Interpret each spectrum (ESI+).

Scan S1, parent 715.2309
69.034 28 C4H5O+
81.034 36 C5H5O+
83.013 5 C4H3O2+
85.029 67 C4H5O2+
97.029 31 C5H5O2+
99.044 14 C5H7O2+
109.029 34 C6H5O2+
127.039 59 C6H7O3+
145.050 14 C6H9O4+
187.061 100 C8H11O5+
188.064 5
194.868 4
205.071 26 C8H13O6+
271.082 5
289.892 3
331.102 7
349.115 6 C14H21O10+
373.115 5 C16H21O10+
391.125 14 C16H23O11+
436.846 4
553.169 4
636.501 4
Assignment: Best ion formula, uncertain: C28H43O21+. RT 0.5 min.

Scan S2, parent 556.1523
60.045 16 C2H6NO+
71.014 3
73.029 4
80.050 4
81.034 4
84.045 56 C4H6NO+
85.029 12 C4H5O2+
95.013 7 C5H3O2+
96.045 17 C5H6NO+
97.029 10 C5H5O2+
98.061 17 C5H8NO+
108.045 5 C6H6NO+
109.029 4
113.024 5 C5H5O3+
126.056 100 C6H8NO2+
127.039 7 C6H7O3+
127.059 6
131.034 6 C5H7O4+
138.055 63 C7H8NO2+
139.059 5
141.019 26 C6H5O4+
144.066 52 C6H10NO3+
168.066 17 C8H10NO3+
186.077 49 C8H12NO4+
187.080 4
204.087 84 C8H14NO5+
205.091 7
380.121 7 C14H22NO11+
556.152 47 C20H30NO17+ precursor
Assignment: Composition C20H30NO17+; not identified further. RT 0.4 min.

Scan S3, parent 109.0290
53.040 20 C4H5+ loss of C2O2
81.034 100 C5H5O+ loss of CO
82.038 12
82.066 21
109.029 44 C6H5O2+ precursor
Assignment: Composition C6H5O2+; not identified further. RT 0.5 min.
Ranked candidates: 0.27 1,4-benzoquinone, O=C1C=CC(=O)C=C1 as [M+H]+; 0.10 5-Hydroxymethyl-2-furancarboxaldehyde, O=Cc1ccc(CO)o1 as [M+H-H2O]+; 0.06 1,2-Benzoquinone, O=C1C=CC=CC1=O as [M+H]+; 0.57 none of these

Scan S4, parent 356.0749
81.034 4
84.045 17 C4H6NO+
98.061 18 C5H8NO+
108.045 28 C6H6NO+
109.029 7 C6H5O2+
126.055 100 C6H8NO2+
140.995 4 C2H6O5P+
150.055 15 C8H8NO2+
168.066 46 C8H10NO3+
169.069 3
206.022 34 C6H9NO5P+
248.032 28 C8H11NO6P+
258.097 7
266.044 4
356.074 15 C11H19NO10P+ precursor
Assignment: Composition C11H19NO10P+; not identified further. Likely class: Organooxygen compounds. RT 0.5 min.

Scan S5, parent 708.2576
61.029 4 C2H5O2+
69.034 17 C4H5O+
73.029 4
81.034 14 C5H5O+
85.029 60 C4H5O2+
86.033 3
91.040 3
97.029 20 C5H5O2+
99.045 11 C5H7O2+
109.029 37 C6H5O2+
127.040 46 C6H7O3+
128.043 3
145.050 26 C6H9O4+
163.061 38 C6H11O5+
187.061 100 C8H11O5+
188.064 8
205.071 78 C8H13O6+
206.075 6
325.114 13 C12H21O10+
331.105 6 C14H19O9+
349.114 20 C14H21O10+
350.117 3
367.126 6 C14H23O11+
511.167 6 C20H31O15+
Assignment: Ion C26H46NO21+, likely [M+NH4]+ of C26H42O21; structure open. RT 0.5 min.

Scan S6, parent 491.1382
167.032 22 C6H8NaO4+
168.005 5
185.043 33 C6H10NaO5+
260.203 5
275.754 5
297.746 4
329.086 34 C12H18NaO9+
347.097 10 C12H20NaO10+
483.043 5
491.137 100 C18H28NaO14+ precursor
Assignment: Ion C18H28NaO14+, likely [M+Na]+ of C18H28O14; structure open. RT 0.4 min.

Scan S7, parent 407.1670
57.011 5
84.045 42 C4H6NO+
96.046 7 C5H6NO+
98.061 8 C5H8NO+
126.056 81 C6H8NO2+
138.055 100 C7H8NO2+
144.066 13 C6H10NO3+
168.066 12 C8H10NO3+
186.077 12 C8H12NO4+
204.087 60 C8H14NO5+
407.163 18
Assignment: Composition C16H27N2O10+; not identified further. Likely class: Organooxygen compounds. RT 0.5 min.

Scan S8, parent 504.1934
55.019 5 C3H3O+
57.034 4
69.034 25 C4H5O+
73.029 4 C3H5O2+
85.029 100 C4H5O2+
86.032 4
97.029 23 C5H5O2+
99.045 8 C5H7O2+
101.024 4
109.029 5 C6H5O2+
115.039 4
127.040 76 C6H7O3+
128.043 5
145.050 60 C6H9O4+
146.053 5
163.061 15 C6H11O5+
223.061 4 C11H11O5+
271.082 7 C12H15O7+
289.093 13
325.114 36 C12H21O10+
326.117 6
Assignment: Ion C18H34NO15+, likely [M+NH4]+ of C18H30O15; structure open. Likely class: Organooxygen compounds. RT 0.4 min.

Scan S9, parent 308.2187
58.066 6 C3H8N+
70.066 6 C4H8N+
72.082 24 C4H10N+
81.034 2
84.082 37 C5H10N+
85.085 2
98.097 7 C6H12N+
99.092 2
112.113 54 C7H14N+
113.116 4
114.092 4 C6H12NO+
115.123 2
129.139 34 C7H17N2+
130.143 2
144.103 3 C7H14NO2+
146.166 4 C7H20N3+
158.082 2
176.092 3 C7H14NO4+
185.129 5
188.176 2
198.113 7 C10H16NO3+
202.108 2
204.124 2
216.124 28 C10H18NO4+ loss of C3H12N2O
217.127 3
221.151 3 C9H21N2O4+ loss of C4H9NO
234.134 14 C10H20NO5+ loss of C3H10N2
235.137 2
239.161 2
272.198 6 C13H26N3O3+ loss of 2 H2O
290.208 6
308.219 100 C13H30N3O5+ precursor
Assignment: Ion C13H30N3O5+, likely [M+H]+ of C13H29N3O5; structure open. Likely class: Organooxygen compounds. RT 0.5 min.

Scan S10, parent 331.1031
55.019 11 C3H3O+
69.034 13 C4H5O+
81.034 16 C5H5O+
85.029 14 C4H5O2+
97.029 9 C5H5O2+
98.985 6
99.045 9 C5H7O2+
109.029 3
127.040 18 C6H7O3+
173.045 100 C7H9O5+
174.049 6
331.104 44 C14H19O9+ precursor
Assignment: Best ion formula, uncertain: C14H19O9+. RT 0.5 min.

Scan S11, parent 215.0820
72.082 3
74.097 9
80.050 21 C5H6N+
81.034 33 C5H5O+
84.082 2
87.045 2 C4H7O2+
98.985 10
108.045 5 C6H6NO+
109.077 2
110.061 2 C6H8NO+
111.045 2 C6H7O2+
120.045 2 C7H6NO+ loss of C5H5NO
125.071 2
126.055 2 C6H8NO2+ loss of C6H3N
128.071 2
137.071 11
138.056 8 C7H8NO2+ loss of C5H3N
151.087 2
151.940 6
165.066 2 C8H9N2O2+ loss of C4H2
166.051 2
169.077 7 C11H9N2+ loss of CH2O2
170.082 3
174.055 2 C10H8NO2+ loss of C2H3N
179.083 2
185.071 2 C11H9N2O+ loss of CH2O
186.079 11 C11H10N2O+•
187.087 10 C11H11N2O+ loss of CO
188.071 7 C11H10NO2+ loss of HCN
188.092 2
197.072 6 C12H9N2O+ loss of H2O
197.094 2
198.056 3 C12H8NO2+ loss of NH3
198.076 2
198.150 9
215.083 100 C12H11N2O2+ precursor
Assignment: Composition C12H11N2O2+; not identified further. RT 0.1 min.

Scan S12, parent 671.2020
185.043 17 C6H10NaO5+
347.096 71 C12H20NaO10+
348.100 10
509.150 29 C18H30NaO15+
510.153 7
671.203 100 C24H40NaO20+ precursor
Assignment: Composition C24H40NaO20+; not identified further. RT 0.4 min.

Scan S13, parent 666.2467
55.019 5 C3H3O+
69.034 22 C4H5O+
85.029 100 C4H5O2+
97.029 23 C5H5O2+
99.045 9 C5H7O2+
109.029 6 C6H5O2+
115.040 7 C5H7O3+
127.040 76 C6H7O3+
145.050 61 C6H9O4+
163.061 26 C6H11O5+
253.072 6 C12H13O6+
271.081 6
289.091 11
325.114 87 C12H21O10+
326.117 15
Assignment: Composition C24H44NO20+; not identified further. RT 0.4 min.

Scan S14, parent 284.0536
60.051 5
96.045 13 C5H6NO+
98.060 9 C5H8NO+
110.072 7
114.961 7
126.055 34 C6H8NO2+
138.055 100 C7H8NO2+
139.059 7
150.055 9 C8H8NO2+
168.066 29
211.768 6
284.055 8 C8H15NO8P+ precursor
Assignment: Composition C8H15NO8P+; not identified further. Likely class: Organooxygen compounds. RT 0.5 min.

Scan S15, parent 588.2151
69.034 20 C4H5O+
81.034 40 C5H5O+
84.082 100
85.029 65 C4H5O2+
86.097 53
97.029 29 C5H5O2+
98.097 11
99.045 16 C5H7O2+
103.124 16
109.029 47 C6H5O2+
110.061 4
111.045 12 C6H7O2+
127.040 53 C6H7O3+
145.050 14 C6H9O4+
163.062 4
164.108 36 C10H14NO+
168.103 3
181.134 22
187.061 92 C8H11O5+
188.064 8
194.119 10 C11H16NO2+
205.072 76 C8H13O6+
206.075 5
211.144 3
212.128 16
229.156 9
230.140 16 C11H20NO4+
246.135 4 C11H20NO5+
247.083 16 C10H15O7+
349.115 3
553.262 4
571.273 12
Assignment: Composition C22H38NO17+; not identified further. RT 0.5 min.

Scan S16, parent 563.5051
53.003 1
55.055 11 C4H7+
57.071 23 C4H9+
60.045 3
67.055 21 C5H7+
69.071 24 C5H9+
71.086 20 C5H11+
79.055 6 C6H7+
81.071 27 C6H9+
83.086 18 C6H11+
85.066 1
85.102 10 C6H13+
93.071 8 C7H9+
95.086 34 C7H11+
97.102 10 C7H13+
107.086 5 C8H11+
109.102 14 C8H13+
111.117 1
121.102 7 C9H13+
123.117 4 C9H15+
135.117 5 C10H15+
137.133 1
149.133 2 C11H17+
239.238 1 C16H31O+
266.285 1
284.296 4
546.526 11
563.505 100 C36H67O4+ precursor
Assignment: Composition C36H67O4+; not identified further. RT 0.4 min.

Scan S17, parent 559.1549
80.050 3
81.034 8 C5H5O+
84.045 28 C4H6NO+
96.045 7 C5H6NO+
98.061 18 C5H8NO+
108.045 25 C6H6NO+
109.029 11 C6H5O2+
126.056 100 C6H8NO2+
127.059 6
138.055 69 C7H8NO2+
144.066 17 C6H10NO3+
150.056 22 C8H8NO2+
168.066 46 C8H10NO3+
186.077 15 C8H12NO4+
204.087 51 C8H14NO5+
205.091 5
206.022 11 C6H9NO5P+
222.098 22 C8H16NO6+
248.032 10
266.043 16 C12H10O7+•
356.075 50 C11H19NO10P+
357.079 7
559.156 23 C19H32N2O15P+ precursor
Assignment: Composition C19H32N2O15P+; not identified further. Another ion of the same compound would help confirm this. RT 0.4 min.

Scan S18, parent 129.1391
58.066 12 C3H8N+ loss of C4H9N
70.066 3
72.082 12 C4H10N+ loss of C3H7N
84.045 3
84.082 43 C5H10N+ loss of C2H7N
112.113 100 C7H14N+ loss of NH3
113.116 11
129.139 66 C7H17N2+ precursor
Assignment: Composition C7H17N2+; not identified further. Likely class: Organonitrogen compounds. RT 0.5 min.
Ranked candidates for C7H16N2 [M+H]+: 0.38 3-pyrrolidin-1-ylpropan-1-amine, NCCCN1CCCC1; 0.62 none of these

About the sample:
Organism: Cyrtopodium glutiniferum
MS platform: Q Exactive Plus
Preparation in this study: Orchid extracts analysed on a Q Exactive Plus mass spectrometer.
Title: Cyrtopodium glutiniferum Atlantic Forest
